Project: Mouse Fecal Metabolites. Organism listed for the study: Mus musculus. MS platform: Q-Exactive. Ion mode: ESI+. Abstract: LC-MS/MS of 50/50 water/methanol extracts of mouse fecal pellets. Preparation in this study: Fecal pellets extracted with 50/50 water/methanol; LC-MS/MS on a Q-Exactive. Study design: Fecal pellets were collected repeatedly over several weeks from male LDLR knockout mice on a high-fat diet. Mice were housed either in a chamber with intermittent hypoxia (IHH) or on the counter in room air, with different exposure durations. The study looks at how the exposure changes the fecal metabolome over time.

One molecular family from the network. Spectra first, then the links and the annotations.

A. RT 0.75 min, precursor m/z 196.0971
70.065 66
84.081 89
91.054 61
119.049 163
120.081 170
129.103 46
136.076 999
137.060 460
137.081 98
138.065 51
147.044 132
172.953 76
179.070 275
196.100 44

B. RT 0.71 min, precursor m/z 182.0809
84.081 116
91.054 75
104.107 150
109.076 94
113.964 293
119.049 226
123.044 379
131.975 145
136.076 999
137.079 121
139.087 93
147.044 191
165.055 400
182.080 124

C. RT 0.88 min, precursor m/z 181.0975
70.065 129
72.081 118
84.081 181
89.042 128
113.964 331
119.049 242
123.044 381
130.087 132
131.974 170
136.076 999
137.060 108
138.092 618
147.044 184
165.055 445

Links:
C to B: +0.983, +O -HN
B to A: +14.016, +CH2

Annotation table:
B: Fragment formulas: 165.055 C9H9O3+, 147.044 C9H7O2+, 136.076 C8H10NO+, 123.044 C7H7O2+, 119.049 C8H7O+, 91.054 C7H7+. Tentative: Tyrosine (C9H11NO3, [M+H]+), c1cc(CC(N)C(=O)O)ccc1O, or a close isomer.
C: The ion is C9H13N2O2+.
A: Assigned ions: 179.070 C10H11O3+, 137.060 C8H9O2+, 136.076 C8H10NO+, 120.081 C8H10N+. C10H14NO3+; most likely C10H13NO3 as [M+H]+. No structure assigned. (p = 0.93)
